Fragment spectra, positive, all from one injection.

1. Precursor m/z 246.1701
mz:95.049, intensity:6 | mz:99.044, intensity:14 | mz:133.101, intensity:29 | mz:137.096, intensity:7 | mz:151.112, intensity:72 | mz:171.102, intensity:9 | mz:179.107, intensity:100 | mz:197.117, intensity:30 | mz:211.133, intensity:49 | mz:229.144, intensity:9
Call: Composition C12H24NO4+; not identified further. Estimated probability 1.00. Retention 14.9 min.
Peak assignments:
  229.144 C12H21O4+ (loss of NH3)
  211.133 C12H19O3+ (loss of H2O + NH3)
  197.117 C11H17O3+ (loss of CH7NO)
  179.107 C11H15O2+ (loss of CH9NO2)
  171.102 C9H15O3+ (loss of C3H9NO)
  151.112 C10H15O+ (loss of C2H9NO3)
  137.096 C9H13O+ (loss of C3H11NO3)
  133.101 C10H13+ (loss of C2H11NO4)
  99.044 C5H7O2+ (loss of C7H17NO2)
  95.049 C6H7O+ (loss of C6H17NO3)

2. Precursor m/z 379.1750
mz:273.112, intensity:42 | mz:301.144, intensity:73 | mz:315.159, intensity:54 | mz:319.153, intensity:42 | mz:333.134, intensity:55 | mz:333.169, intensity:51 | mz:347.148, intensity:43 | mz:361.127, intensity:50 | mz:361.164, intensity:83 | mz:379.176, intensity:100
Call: Ion C20H27O7+, likely [M+H]+ of C20H26O7; structure open. Estimated probability 0.94. Retention 14.9 min.
Peak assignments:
  379.176 C20H27O7+ (precursor)
  361.164 C20H25O6+ (loss of H2O)
  333.169 C19H25O5+ (loss of CH2O2)
  333.134 C18H21O6+ (loss of C2H6O)
  315.159 C19H23O4+ (loss of CH2O2 + H2O)
  301.144 C18H21O4+ (loss of C2H6O3)
  273.112 C16H17O4+ (loss of C4H10O3)

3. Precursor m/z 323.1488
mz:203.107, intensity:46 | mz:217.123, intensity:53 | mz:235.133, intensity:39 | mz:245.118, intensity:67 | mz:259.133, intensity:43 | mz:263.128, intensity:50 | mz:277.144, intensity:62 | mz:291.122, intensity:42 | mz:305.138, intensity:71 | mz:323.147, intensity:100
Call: Composition C17H23O6+; not identified further. Estimated probability 1.00. Retention 14.9 min.
Peak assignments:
  323.147 C17H23O6+ (precursor)
  305.138 C17H21O5+ (loss of H2O)
  277.144 C16H21O4+ (loss of CH2O2)
  263.128 C15H19O4+ (loss of C2H4O2)
  259.133 C16H19O3+ (loss of CH2O2 + H2O)
  245.118 C15H17O3+ (loss of C2H6O3)
  235.133 C14H19O3+ (loss of C3H4O3)
  217.123 C14H17O2+ (loss of C3H6O4)
  203.107 C13H15O2+ (loss of C4H8O4)

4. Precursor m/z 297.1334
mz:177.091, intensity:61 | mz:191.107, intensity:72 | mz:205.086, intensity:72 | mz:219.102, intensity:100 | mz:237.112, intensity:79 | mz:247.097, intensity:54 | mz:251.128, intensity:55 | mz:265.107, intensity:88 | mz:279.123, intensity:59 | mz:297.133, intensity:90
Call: Ion C15H21O6+, likely [M+H]+ of C15H20O6; structure open. Estimated probability 0.91. Retention 14.9 min.
Peak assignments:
  297.133 C15H21O6+ (precursor)
  279.123 C15H19O5+ (loss of H2O)
  265.107 C14H17O5+ (loss of CH4O)
  251.128 C14H19O4+ (loss of CH2O2)
  247.097 C14H15O4+ (loss of CH6O2)
  237.112 C13H17O4+ (loss of C2H4O2)
  219.102 C13H15O3+ (loss of C2H6O3)
  205.086 C12H13O3+ (loss of C3H8O3)
  191.107 C12H15O2+ (loss of C3H6O4)
  177.091 C11H13O2+ (loss of C4H8O4)

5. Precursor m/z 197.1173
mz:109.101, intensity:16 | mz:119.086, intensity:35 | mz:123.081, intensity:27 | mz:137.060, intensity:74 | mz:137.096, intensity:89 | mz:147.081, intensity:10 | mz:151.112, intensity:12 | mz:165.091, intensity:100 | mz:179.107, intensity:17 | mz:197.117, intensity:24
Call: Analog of Methyl jasmonate (CCC=CCC1C(=O)CCC1CC(=O)OC); mass difference -28.0313, -C2H4. Ion C11H17O3+, neutral C11H16O3. The link is tentative. Co-elutes with scan 1, which gives this ion as a fragment: possibly formed in the source. Retention 14.9 min.
Peak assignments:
  197.117 C11H17O3+ (precursor)
  179.107 C11H15O2+ (loss of H2O)
  165.091 C10H13O2+ (loss of CH4O)
  151.112 C10H15O+ (loss of CH2O2)
  147.081 C10H11O+ (loss of CH6O2)
  137.096 C9H13O+ (loss of C2H4O2)
  137.060 C8H9O2+ (loss of C3H8O)
  123.081 C8H11O+ (loss of C3H6O2)
  119.086 C9H11+ (loss of C2H6O3)
  109.101 C8H13+ (loss of C3H4O3)

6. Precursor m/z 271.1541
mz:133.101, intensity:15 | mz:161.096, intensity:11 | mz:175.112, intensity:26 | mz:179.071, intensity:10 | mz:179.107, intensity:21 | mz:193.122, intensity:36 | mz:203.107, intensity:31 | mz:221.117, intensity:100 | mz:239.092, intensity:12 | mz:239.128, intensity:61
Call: Composition C14H23O5+; not identified further. Estimated probability 1.00. Retention 14.9 min.
Peak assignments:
  239.128 C13H19O4+ (loss of CH4O)
  221.117 C13H17O3+ (loss of CH6O2)
  203.107 C13H15O2+ (loss of CH8O3)
  193.122 C12H17O2+ (loss of C2H6O3)
  179.107 C11H15O2+ (loss of C3H8O3)
  175.112 C12H15O+ (loss of C2H8O4)
  161.096 C11H13O+ (loss of C3H10O4)
  133.101 C10H13+ (loss of C4H10O5)

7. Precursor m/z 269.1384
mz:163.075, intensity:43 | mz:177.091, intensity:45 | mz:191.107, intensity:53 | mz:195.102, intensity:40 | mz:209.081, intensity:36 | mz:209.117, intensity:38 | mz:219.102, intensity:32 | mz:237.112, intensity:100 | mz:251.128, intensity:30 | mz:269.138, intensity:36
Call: Composition C14H21O5+; not identified further. Estimated probability 1.00. Retention 14.9 min.
Peak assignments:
  269.138 C14H21O5+ (precursor)
  251.128 C14H19O4+ (loss of H2O)
  237.112 C13H17O4+ (loss of CH4O)
  219.102 C13H15O3+ (loss of CH6O2)
  209.117 C12H17O3+ (loss of C2H4O2)
  209.081 C11H13O4+ (loss of C3H8O)
  195.102 C11H15O3+ (loss of C3H6O2)
  191.107 C12H15O2+ (loss of C2H6O3)
  177.091 C11H13O2+ (loss of C3H8O3)
  163.075 C10H11O2+ (loss of C4H10O3)

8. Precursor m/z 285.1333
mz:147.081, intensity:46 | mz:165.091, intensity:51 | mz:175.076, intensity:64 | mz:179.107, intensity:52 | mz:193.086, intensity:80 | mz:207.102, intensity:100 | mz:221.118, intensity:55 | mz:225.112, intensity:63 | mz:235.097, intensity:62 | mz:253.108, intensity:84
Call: Ion C14H21O6+, likely [M+H]+ of C14H20O6; structure open. Estimated probability 0.83. Retention 14.9 min.
Peak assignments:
  253.108 C13H17O5+ (loss of CH4O)
  235.097 C13H15O4+ (loss of CH6O2)
  225.112 C12H17O4+ (loss of C2H4O2)
  221.118 C13H17O3+ (loss of CH2O2 + H2O)
  207.102 C12H15O3+ (loss of C2H6O3)
  193.086 C11H13O3+ (loss of C3H8O3)
  179.107 C11H15O2+ (loss of C3H6O4)
  175.076 C11H11O2+ (loss of C3H10O4)
  165.091 C10H13O2+ (loss of C4H8O4)
  147.081 C10H11O+ (loss of C4H10O5)

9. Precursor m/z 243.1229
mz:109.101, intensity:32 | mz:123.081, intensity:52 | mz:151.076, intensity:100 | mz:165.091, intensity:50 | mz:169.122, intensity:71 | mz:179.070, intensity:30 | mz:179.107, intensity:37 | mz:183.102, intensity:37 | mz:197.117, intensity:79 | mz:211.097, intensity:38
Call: Ion C12H19O5+, likely [M+H]+ of C12H18O5; structure open. Estimated probability 0.86. Retention 14.9 min.
Peak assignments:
  211.097 C11H15O4+ (loss of CH4O)
  197.117 C11H17O3+ (loss of CH2O2)
  183.102 C10H15O3+ (loss of C2H4O2)
  179.107 C11H15O2+ (loss of CH2O2 + H2O)
  179.070 C10H11O3+ (loss of C2H8O2)
  169.122 C10H17O2+ (loss of C2H2O3)
  165.091 C10H13O2+ (loss of C2H6O3)
  151.076 C9H11O2+ (loss of C3H8O3)
  123.081 C8H11O+ (loss of C4H8O4)
  109.101 C8H13+ (loss of C4H6O5)

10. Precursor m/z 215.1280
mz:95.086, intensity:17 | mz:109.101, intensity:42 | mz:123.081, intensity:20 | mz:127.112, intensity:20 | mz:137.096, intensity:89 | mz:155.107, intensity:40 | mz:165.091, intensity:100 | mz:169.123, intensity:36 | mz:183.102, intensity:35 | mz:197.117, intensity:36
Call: Ion C11H19O4+, likely [M+H]+ of C11H18O4; structure open. Estimated probability 0.98. Retention 15.0 min.
Peak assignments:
  197.117 C11H17O3+ (loss of H2O)
  183.102 C10H15O3+ (loss of CH4O)
  169.123 C10H17O2+ (loss of CH2O2)
  165.091 C10H13O2+ (loss of CH6O2)
  155.107 C9H15O2+ (loss of C2H4O2)
  137.096 C9H13O+ (loss of C2H6O3)
  127.112 C8H15O+ (loss of C3H4O3)
  123.081 C8H11O+ (loss of C3H8O3)
  109.101 C8H13+ (loss of C3H6O4)
  95.086 C7H11+ (loss of C4H8O4)

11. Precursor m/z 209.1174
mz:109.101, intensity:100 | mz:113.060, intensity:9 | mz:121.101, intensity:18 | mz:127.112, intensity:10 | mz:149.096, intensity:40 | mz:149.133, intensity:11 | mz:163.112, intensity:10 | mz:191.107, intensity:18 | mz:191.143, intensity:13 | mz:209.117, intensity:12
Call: Composition C12H17O3+; not identified further. Estimated probability 0.99. Retention 15.0 min.
Peak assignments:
  209.117 C12H17O3+ (precursor)
  191.107 C12H15O2+ (loss of H2O)
  163.112 C11H15O+ (loss of CH2O2)
  149.096 C10H13O+ (loss of C2H4O2)
  127.112 C8H15O+ (loss of C4H2O2)
  121.101 C9H13+ (loss of C3H4O3)
  113.060 C6H9O2+ (loss of C6H8O)
  109.101 C8H13+ (loss of C4H4O3)

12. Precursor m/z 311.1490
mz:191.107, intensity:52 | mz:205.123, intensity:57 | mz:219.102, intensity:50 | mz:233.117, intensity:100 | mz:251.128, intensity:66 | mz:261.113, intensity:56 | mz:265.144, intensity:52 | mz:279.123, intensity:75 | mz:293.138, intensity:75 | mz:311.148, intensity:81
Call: Ion C16H23O6+, likely [M+H]+ of C16H22O6; structure open. Estimated probability 0.91. Retention 15.0 min.
Peak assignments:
  311.148 C16H23O6+ (precursor)
  293.138 C16H21O5+ (loss of H2O)
  279.123 C15H19O5+ (loss of CH4O)
  265.144 C15H21O4+ (loss of CH2O2)
  261.113 C15H17O4+ (loss of CH6O2)
  251.128 C14H19O4+ (loss of C2H4O2)
  233.117 C14H17O3+ (loss of C2H6O3)
  219.102 C13H15O3+ (loss of C3H8O3)
  205.123 C13H17O2+ (loss of C3H6O4)
  191.107 C12H15O2+ (loss of C4H8O4)

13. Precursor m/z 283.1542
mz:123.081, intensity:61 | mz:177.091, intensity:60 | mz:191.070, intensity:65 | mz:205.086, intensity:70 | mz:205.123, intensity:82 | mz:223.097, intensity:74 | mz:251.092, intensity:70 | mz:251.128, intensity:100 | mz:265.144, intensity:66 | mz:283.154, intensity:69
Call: Composition C15H23O5+; not identified further. Estimated probability 1.00. Retention 15.0 min.
Peak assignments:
  283.154 C15H23O5+ (precursor)
  265.144 C15H21O4+ (loss of H2O)
  251.128 C14H19O4+ (loss of CH4O)
  223.097 C12H15O4+ (loss of C3H8O)
  205.123 C13H17O2+ (loss of C2H6O3)
  205.086 C12H13O3+ (loss of C3H10O2)
  177.091 C11H13O2+ (loss of C4H10O3)
  123.081 C8H11O+ (loss of C7H12O4)

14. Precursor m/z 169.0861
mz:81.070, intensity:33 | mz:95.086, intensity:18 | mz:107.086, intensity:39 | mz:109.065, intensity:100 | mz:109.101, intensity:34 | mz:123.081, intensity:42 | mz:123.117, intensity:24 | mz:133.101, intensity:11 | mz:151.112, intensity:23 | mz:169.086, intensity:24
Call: Composition C9H13O3+; not identified further. Possibly formed in the source. Estimated probability 1.00. Retention 15.0 min.
Peak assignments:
  169.086 C9H13O3+ (precursor)
  123.081 C8H11O+ (loss of CH2O2)
  109.065 C7H9O+ (loss of C2H4O2)
  107.086 C8H11+ (loss of CH2O3)
  95.086 C7H11+ (loss of C2H2O3)
  81.070 C6H9+ (loss of C3H4O3)

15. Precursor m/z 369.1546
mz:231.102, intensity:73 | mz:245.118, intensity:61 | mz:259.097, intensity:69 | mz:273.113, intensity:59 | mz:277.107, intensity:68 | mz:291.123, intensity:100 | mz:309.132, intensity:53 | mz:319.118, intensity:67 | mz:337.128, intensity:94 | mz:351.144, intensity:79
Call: Ion C18H25O8+, likely [M+H]+ of C18H24O8; structure open. Estimated probability 0.93. Retention 15.0 min.
Peak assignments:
  351.144 C18H23O7+ (loss of H2O)
  337.128 C17H21O7+ (loss of CH4O)
  319.118 C17H19O6+ (loss of CH6O2)
  291.123 C16H19O5+ (loss of C2H6O3)
  277.107 C15H17O5+ (loss of C3H8O3)
  273.113 C16H17O4+ (loss of C2H8O4)
  259.097 C15H15O4+ (loss of C3H10O4)
  245.118 C15H17O3+ (loss of C3H8O5)
  231.102 C14H15O3+ (loss of C4H10O5)

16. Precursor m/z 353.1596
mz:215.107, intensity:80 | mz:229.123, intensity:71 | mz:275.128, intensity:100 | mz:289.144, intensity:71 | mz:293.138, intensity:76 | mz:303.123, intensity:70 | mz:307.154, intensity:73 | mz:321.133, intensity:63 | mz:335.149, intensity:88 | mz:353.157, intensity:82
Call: Unknown. Retention 15.0 min.

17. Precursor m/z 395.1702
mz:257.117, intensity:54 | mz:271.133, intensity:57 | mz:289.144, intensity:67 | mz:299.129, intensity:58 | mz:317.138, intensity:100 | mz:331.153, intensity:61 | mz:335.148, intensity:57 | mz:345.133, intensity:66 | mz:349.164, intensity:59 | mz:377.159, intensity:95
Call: Not annotated. Retention 15.0 min.

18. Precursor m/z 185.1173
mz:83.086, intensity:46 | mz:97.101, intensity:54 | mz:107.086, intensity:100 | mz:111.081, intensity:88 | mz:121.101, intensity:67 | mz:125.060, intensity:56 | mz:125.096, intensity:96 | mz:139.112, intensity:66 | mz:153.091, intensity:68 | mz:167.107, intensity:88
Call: Ion C10H17O3+, likely [M+H]+ of C10H16O3; structure open. Estimated probability 0.90. Retention 15.1 min.
Peak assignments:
  167.107 C10H15O2+ (loss of H2O)
  153.091 C9H13O2+ (loss of CH4O)
  139.112 C9H15O+ (loss of CH2O2)
  125.096 C8H13O+ (loss of C2H4O2)
  125.060 C7H9O2+ (loss of C3H8O)
  121.101 C9H13+ (loss of CH2O2 + H2O)
  111.081 C7H11O+ (loss of C3H6O2)
  107.086 C8H11+ (loss of C2H6O3)
  97.101 C7H13+ (loss of C3H4O3)
  83.086 C6H11+ (loss of C4H6O3)

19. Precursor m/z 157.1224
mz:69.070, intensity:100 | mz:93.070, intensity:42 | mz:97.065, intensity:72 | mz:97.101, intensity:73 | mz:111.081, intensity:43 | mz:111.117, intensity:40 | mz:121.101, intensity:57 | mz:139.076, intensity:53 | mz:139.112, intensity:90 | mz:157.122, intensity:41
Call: Ion C9H17O2+, likely [M+H]+ of C9H16O2; structure open. Estimated probability 0.97. Retention 15.1 min.
Peak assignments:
  157.122 C9H17O2+ (precursor)
  139.112 C9H15O+ (loss of H2O)
  121.101 C9H13+ (loss of 2 H2O)
  111.117 C8H15+ (loss of CH2O2)
  111.081 C7H11O+ (loss of C2H6O)
  97.101 C7H13+ (loss of C2H4O2)
  97.065 C6H9O+ (loss of C3H8O)
  93.070 C7H9+ (loss of C2H8O2)
  69.070 C5H9+ (loss of C4H8O2)

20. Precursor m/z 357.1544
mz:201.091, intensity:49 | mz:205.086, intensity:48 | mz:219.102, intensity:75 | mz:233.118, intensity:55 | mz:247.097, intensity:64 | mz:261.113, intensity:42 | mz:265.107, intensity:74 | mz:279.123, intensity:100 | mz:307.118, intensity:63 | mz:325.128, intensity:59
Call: Ion C17H25O8+, likely [M+H]+ of C17H24O8; structure open. Estimated probability 0.95. Retention 15.1 min.
Peak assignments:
  325.128 C16H21O7+ (loss of CH4O)
  307.118 C16H19O6+ (loss of CH6O2)
  279.123 C15H19O5+ (loss of C2H6O3)
  265.107 C14H17O5+ (loss of C3H8O3)
  261.113 C15H17O4+ (loss of C2H8O4)
  247.097 C14H15O4+ (loss of C3H10O4)
  233.118 C14H17O3+ (loss of C3H8O5)
  219.102 C13H15O3+ (loss of C4H10O5)
  205.086 C12H13O3+ (loss of C5H12O5)

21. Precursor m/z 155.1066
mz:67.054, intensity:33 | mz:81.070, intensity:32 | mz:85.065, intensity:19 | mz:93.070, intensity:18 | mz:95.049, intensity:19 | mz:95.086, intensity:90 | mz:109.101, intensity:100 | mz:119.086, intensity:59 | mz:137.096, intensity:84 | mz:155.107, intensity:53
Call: Ion C9H15O2+, likely [M+H]+ of C9H14O2; structure open. Likely class: Lactones. Estimated probability 0.94. Retention 15.1 min.
Peak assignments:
  155.107 C9H15O2+ (precursor)
  137.096 C9H13O+ (loss of H2O)
  119.086 C9H11+ (loss of 2 H2O)
  109.101 C8H13+ (loss of CH2O2)
  95.086 C7H11+ (loss of C2H4O2)
  95.049 C6H7O+ (loss of C3H8O)
  93.070 C7H9+ (loss of C2H6O2)
  85.065 C5H9O+ (loss of C4H6O)
  81.070 C6H9+ (loss of C3H6O2)
  67.054 C5H7+ (loss of C4H8O2)
Ranked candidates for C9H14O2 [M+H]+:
  0.22 Octahydrocoumarin, trans-(-)-, O=C1CCC2CCCCC2O1
  0.18 5-pent-1-enyloxolan-2-one, CCCC=CC1CCC(=O)O1
  0.05 5-(3-methylbut-1-enyl)oxolan-2-one, CC(C)C=CC1CCC(=O)O1
  0.03 5-(2,2-dimethylcyclopropyl)oxolan-2-one, CC1(C)CC1C1CCC(=O)O1
  0.52 not listed

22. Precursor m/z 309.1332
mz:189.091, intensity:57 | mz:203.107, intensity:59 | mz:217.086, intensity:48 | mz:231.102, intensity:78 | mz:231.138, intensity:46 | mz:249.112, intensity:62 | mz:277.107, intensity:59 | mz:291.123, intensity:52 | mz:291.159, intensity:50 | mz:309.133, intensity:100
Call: Ion C16H21O6+, likely [M+H]+ of C16H20O6; structure open. Estimated probability 0.82. Retention 15.1 min.
Peak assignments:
  309.133 C16H21O6+ (precursor)
  291.123 C16H19O5+ (loss of H2O)
  277.107 C15H17O5+ (loss of CH4O)
  249.112 C14H17O4+ (loss of C2H4O2)
  231.138 C15H19O2+ (loss of CH2O4)
  231.102 C14H15O3+ (loss of C2H6O3)
  217.086 C13H13O3+ (loss of C3H8O3)
  203.107 C13H15O2+ (loss of C3H6O4)
  189.091 C12H13O2+ (loss of C4H8O4)

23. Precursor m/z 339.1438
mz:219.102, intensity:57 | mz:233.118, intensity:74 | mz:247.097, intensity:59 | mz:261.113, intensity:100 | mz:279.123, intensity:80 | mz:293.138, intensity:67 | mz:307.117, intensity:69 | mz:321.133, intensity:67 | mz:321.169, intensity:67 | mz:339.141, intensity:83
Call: Unassigned. Retention 15.1 min.

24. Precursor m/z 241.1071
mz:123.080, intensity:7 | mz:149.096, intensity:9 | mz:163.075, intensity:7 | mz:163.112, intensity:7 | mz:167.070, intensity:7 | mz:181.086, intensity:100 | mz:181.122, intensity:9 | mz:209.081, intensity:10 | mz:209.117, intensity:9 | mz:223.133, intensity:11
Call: Composition C12H17O5+; not identified further. Estimated probability 1.00. Retention 15.1 min.
Peak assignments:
  209.081 C11H13O4+ (loss of CH4O)
  181.086 C10H13O3+ (loss of C2H4O2)
  167.070 C9H11O3+ (loss of C3H6O2)
  163.112 C11H15O+ (loss of CH2O4)
  163.075 C10H11O2+ (loss of C2H6O3)
  149.096 C10H13O+ (loss of C2H4O4)
  123.080 C8H11O+ (loss of C4H6O4)

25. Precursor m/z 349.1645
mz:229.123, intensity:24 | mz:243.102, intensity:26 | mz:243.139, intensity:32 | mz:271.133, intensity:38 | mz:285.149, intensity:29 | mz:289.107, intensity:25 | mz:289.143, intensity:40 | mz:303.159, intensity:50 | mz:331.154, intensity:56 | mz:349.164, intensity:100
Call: Composition C19H25O6+; not identified further. Estimated probability 1.00. Retention 15.1 min.
Peak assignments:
  349.164 C19H25O6+ (precursor)
  331.154 C19H23O5+ (loss of H2O)
  303.159 C18H23O4+ (loss of CH2O2)
  289.143 C17H21O4+ (loss of C2H4O2)
  289.107 C16H17O5+ (loss of C3H8O)
  285.149 C18H21O3+ (loss of CH2O2 + H2O)
  271.133 C17H19O3+ (loss of C2H6O3)
  243.139 C16H19O2+ (loss of C3H6O4)
  243.102 C15H15O3+ (loss of C4H10O3)
  229.123 C15H17O2+ (loss of C4H8O4)

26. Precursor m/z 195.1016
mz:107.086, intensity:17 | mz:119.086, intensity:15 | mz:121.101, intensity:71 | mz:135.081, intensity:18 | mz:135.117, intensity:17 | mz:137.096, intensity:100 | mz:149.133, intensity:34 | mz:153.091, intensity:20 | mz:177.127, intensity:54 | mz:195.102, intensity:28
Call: Ion C11H15O3+, likely [M+H]+ of C11H14O3; structure open. Estimated probability 0.91. Retention 15.1 min.
Peak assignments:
  195.102 C11H15O3+ (precursor)
  153.091 C9H13O2+ (loss of C2H2O)
  137.096 C9H13O+ (loss of C2H2O2)
  135.081 C9H11O+ (loss of C2H4O2)
  121.101 C9H13+ (loss of C2H2O3)
  119.086 C9H11+ (loss of C2H4O3)
  107.086 C8H11+ (loss of C3H4O3)

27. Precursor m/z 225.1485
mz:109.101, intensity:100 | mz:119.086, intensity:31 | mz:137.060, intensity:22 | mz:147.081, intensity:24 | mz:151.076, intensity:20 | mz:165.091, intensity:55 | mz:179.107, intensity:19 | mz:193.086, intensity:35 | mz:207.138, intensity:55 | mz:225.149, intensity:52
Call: Ion C13H21O3+, likely [M+H]+ of C13H20O3; structure open. Estimated probability 0.76. Retention 15.1 min.
Peak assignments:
  225.149 C13H21O3+ (precursor)
  207.138 C13H19O2+ (loss of H2O)
  179.107 C11H15O2+ (loss of C2H6O)
  165.091 C10H13O2+ (loss of C3H8O)
  151.076 C9H11O2+ (loss of C4H10O)
  147.081 C10H11O+ (loss of C3H10O2)
  137.060 C8H9O2+ (loss of C5H12O)
  119.086 C9H11+ (loss of C4H10O3)
  109.101 C8H13+ (loss of C5H8O3)

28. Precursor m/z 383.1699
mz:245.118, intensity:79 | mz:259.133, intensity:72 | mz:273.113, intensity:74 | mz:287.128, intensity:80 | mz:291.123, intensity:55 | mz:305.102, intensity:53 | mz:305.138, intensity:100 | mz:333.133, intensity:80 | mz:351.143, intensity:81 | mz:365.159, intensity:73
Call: Ion C19H27O8+, likely [M+H]+ of C19H26O8; structure open. Estimated probability 0.97. Retention 15.1 min.
Peak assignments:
  365.159 C19H25O7+ (loss of H2O)
  351.143 C18H23O7+ (loss of CH4O)
  333.133 C18H21O6+ (loss of CH6O2)
  305.138 C17H21O5+ (loss of C2H6O3)
  305.102 C16H17O6+ (loss of C3H10O2)
  291.123 C16H19O5+ (loss of C3H8O3)
  287.128 C17H19O4+ (loss of C2H8O4)
  273.113 C16H17O4+ (loss of C3H10O4)
  259.133 C16H19O3+ (loss of C3H8O5)
  245.118 C15H17O3+ (loss of C4H10O5)

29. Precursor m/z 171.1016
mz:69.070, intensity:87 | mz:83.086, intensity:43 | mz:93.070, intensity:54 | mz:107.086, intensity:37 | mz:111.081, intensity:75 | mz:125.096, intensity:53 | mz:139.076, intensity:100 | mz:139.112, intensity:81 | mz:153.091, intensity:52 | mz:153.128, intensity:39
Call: Composition C9H15O3+; not identified further. Estimated probability 1.00. Retention 15.1 min.
Peak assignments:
  153.091 C9H13O2+ (loss of H2O)
  139.076 C8H11O2+ (loss of CH4O)
  125.096 C8H13O+ (loss of CH2O2)
  111.081 C7H11O+ (loss of C2H4O2)
  107.086 C8H11+ (loss of CH2O2 + H2O)
  93.070 C7H9+ (loss of C2H6O3)
  83.086 C6H11+ (loss of C3H4O3)
  69.070 C5H9+ (loss of C4H6O3)

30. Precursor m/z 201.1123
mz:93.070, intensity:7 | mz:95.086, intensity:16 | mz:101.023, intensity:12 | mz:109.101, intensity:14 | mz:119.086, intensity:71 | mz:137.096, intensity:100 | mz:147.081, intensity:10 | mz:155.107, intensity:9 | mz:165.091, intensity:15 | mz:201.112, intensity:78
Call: Composition C10H17O4+; not identified further. Estimated probability 1.00. Retention 15.2 min.
Peak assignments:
  201.112 C10H17O4+ (precursor)
  165.091 C10H13O2+ (loss of 2 H2O)
  155.107 C9H15O2+ (loss of CH2O2)
  147.081 C10H11O+ (loss of 3 H2O)
  137.096 C9H13O+ (loss of CH2O2 + H2O)
  119.086 C9H11+ (loss of CH6O4)
  109.101 C8H13+ (loss of C2H4O4)
  101.023 C4H5O3+ (loss of C6H12O)
  95.086 C7H11+ (loss of C3H6O4)
  93.070 C7H9+ (loss of C3H8O4)

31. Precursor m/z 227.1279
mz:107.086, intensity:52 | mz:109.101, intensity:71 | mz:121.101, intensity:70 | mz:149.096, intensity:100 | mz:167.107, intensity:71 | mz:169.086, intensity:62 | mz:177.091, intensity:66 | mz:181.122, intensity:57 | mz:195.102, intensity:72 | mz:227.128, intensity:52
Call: Ion C12H19O4+, likely [M+H]+ of C12H18O4; structure open. Estimated probability 0.76. Retention 15.2 min.
Peak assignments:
  227.128 C12H19O4+ (precursor)
  195.102 C11H15O3+ (loss of CH4O)
  181.122 C11H17O2+ (loss of CH2O2)
  177.091 C11H13O2+ (loss of CH6O2)
  169.086 C9H13O3+ (loss of C3H6O)
  167.107 C10H15O2+ (loss of C2H4O2)
  149.096 C10H13O+ (loss of C2H6O3)
  121.101 C9H13+ (loss of C3H6O4)
  109.101 C8H13+ (loss of C4H6O4)
  107.086 C8H11+ (loss of C4H8O4)

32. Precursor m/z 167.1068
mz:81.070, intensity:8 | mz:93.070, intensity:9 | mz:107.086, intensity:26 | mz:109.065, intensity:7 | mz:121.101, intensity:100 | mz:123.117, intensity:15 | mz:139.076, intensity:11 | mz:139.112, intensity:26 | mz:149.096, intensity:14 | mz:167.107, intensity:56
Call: Composition C10H15O2+; not identified further. Estimated probability 1.00. Retention 15.2 min.
Peak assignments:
  167.107 C10H15O2+ (precursor)
  149.096 C10H13O+ (loss of H2O)
  139.112 C9H15O+ (loss of CO)
  139.076 C8H11O2+ (loss of C2H4)
  123.117 C9H15+ (loss of CO2)
  121.101 C9H13+ (loss of CH2O2)
  109.065 C7H9O+ (loss of C3H6O)
  107.086 C8H11+ (loss of C2H4O2)
  93.070 C7H9+ (loss of C3H6O2)
  81.070 C6H9+ (loss of C4H6O2)

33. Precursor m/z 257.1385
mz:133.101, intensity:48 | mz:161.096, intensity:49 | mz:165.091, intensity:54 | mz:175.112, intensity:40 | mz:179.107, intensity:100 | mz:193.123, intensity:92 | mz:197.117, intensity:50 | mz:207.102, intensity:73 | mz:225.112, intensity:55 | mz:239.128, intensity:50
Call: Ion C13H21O5+, likely [M+H]+ of C13H20O5; structure open. Estimated probability 0.83. Retention 15.2 min.
Peak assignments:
  239.128 C13H19O4+ (loss of H2O)
  225.112 C12H17O4+ (loss of CH4O)
  207.102 C12H15O3+ (loss of CH6O2)
  197.117 C11H17O3+ (loss of C2H4O2)
  193.123 C12H17O2+ (loss of CH2O2 + H2O)
  179.107 C11H15O2+ (loss of C2H6O3)
  175.112 C12H15O+ (loss of CH6O4)
  165.091 C10H13O2+ (loss of C3H8O3)
  161.096 C11H13O+ (loss of C2H8O4)
  133.101 C10H13+ (loss of C3H8O5)

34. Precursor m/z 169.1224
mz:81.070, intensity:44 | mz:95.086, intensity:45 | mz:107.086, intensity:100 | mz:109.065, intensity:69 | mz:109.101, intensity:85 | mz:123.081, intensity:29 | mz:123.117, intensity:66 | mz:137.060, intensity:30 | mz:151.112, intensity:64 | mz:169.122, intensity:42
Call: Composition C10H17O2+; not identified further. Estimated probability 1.00. Retention 15.2 min.
Peak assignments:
  169.122 C10H17O2+ (precursor)
  151.112 C10H15O+ (loss of H2O)
  123.117 C9H15+ (loss of CH2O2)
  123.081 C8H11O+ (loss of C2H6O)
  109.101 C8H13+ (loss of C2H4O2)
  109.065 C7H9O+ (loss of C3H8O)
  107.086 C8H11+ (loss of C2H6O2)
  95.086 C7H11+ (loss of C3H6O2)
  81.070 C6H9+ (loss of C4H8O2)

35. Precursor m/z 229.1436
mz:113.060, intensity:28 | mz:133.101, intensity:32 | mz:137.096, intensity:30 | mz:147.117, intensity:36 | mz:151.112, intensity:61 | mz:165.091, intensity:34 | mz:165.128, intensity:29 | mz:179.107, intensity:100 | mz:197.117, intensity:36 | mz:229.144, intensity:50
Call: Ion C12H21O4+, likely [M+H]+ of C12H20O4; structure open. Estimated probability 0.94. Retention 15.2 min.
Peak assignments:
  229.144 C12H21O4+ (precursor)
  197.117 C11H17O3+ (loss of CH4O)
  179.107 C11H15O2+ (loss of CH6O2)
  165.128 C11H17O+ (loss of CH2O2 + H2O)
  165.091 C10H13O2+ (loss of C2H8O2)
  151.112 C10H15O+ (loss of C2H6O3)
  147.117 C11H15+ (loss of CH6O4)
  137.096 C9H13O+ (loss of C3H8O3)
  133.101 C10H13+ (loss of C2H8O4)
  113.060 C6H9O2+ (loss of C6H12O2)

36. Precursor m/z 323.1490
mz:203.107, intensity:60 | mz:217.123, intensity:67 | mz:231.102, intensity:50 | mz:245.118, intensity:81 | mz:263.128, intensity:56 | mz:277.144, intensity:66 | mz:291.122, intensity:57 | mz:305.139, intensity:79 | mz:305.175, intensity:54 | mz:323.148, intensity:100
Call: Ion C17H23O6+, likely [M+H]+ of C17H22O6; structure open. Estimated probability 0.87. Retention 15.2 min.
Peak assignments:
  323.148 C17H23O6+ (precursor)
  305.139 C17H21O5+ (loss of H2O)
  291.122 C16H19O5+ (loss of CH4O)
  277.144 C16H21O4+ (loss of CH2O2)
  263.128 C15H19O4+ (loss of C2H4O2)
  245.118 C15H17O3+ (loss of C2H6O3)
  231.102 C14H15O3+ (loss of C3H8O3)
  217.123 C14H17O2+ (loss of C3H6O4)
  203.107 C13H15O2+ (loss of C4H8O4)

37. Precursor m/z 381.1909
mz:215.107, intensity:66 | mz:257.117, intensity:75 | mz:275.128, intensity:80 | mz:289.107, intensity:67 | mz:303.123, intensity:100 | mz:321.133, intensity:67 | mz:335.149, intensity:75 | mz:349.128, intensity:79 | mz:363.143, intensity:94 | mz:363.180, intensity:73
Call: Ion C20H29O7+, likely [M+H]+ of C20H28O7; structure open. Estimated probability 0.94. Retention 15.2 min.
Peak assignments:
  363.180 C20H27O6+ (loss of H2O)
  335.149 C18H23O6+ (loss of C2H6O)
  321.133 C17H21O6+ (loss of C3H8O)
  303.123 C17H19O5+ (loss of C3H10O2)
  275.128 C16H19O4+ (loss of C4H10O3)
  215.107 C14H15O2+ (loss of C6H14O5)

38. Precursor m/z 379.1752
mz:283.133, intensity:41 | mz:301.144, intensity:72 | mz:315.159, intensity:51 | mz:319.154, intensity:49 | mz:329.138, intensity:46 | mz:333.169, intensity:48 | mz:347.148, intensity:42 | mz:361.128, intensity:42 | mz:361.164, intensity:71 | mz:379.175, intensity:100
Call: Ion C20H27O7+, likely [M+H]+ of C20H26O7; structure open. Estimated probability 0.98. Retention 15.2 min.
Peak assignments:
  379.175 C20H27O7+ (precursor)
  361.164 C20H25O6+ (loss of H2O)
  333.169 C19H25O5+ (loss of CH2O2)
  329.138 C19H21O5+ (loss of CH6O2)
  319.154 C18H23O5+ (loss of C2H4O2)
  315.159 C19H23O4+ (loss of CH2O2 + H2O)
  301.144 C18H21O4+ (loss of C2H6O3)
  283.133 C18H19O3+ (loss of C2H8O4)

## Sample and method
Listed for the study as a whole: Synechococcus, environmental samples
MS platform: Q Exactive HF
Preparation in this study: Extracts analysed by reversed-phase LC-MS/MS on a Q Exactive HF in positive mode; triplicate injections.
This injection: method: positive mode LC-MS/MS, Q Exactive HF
Study: DOM Interlab-LCMS 2021 - Lab24
Keywords: InterLab Study, DOM
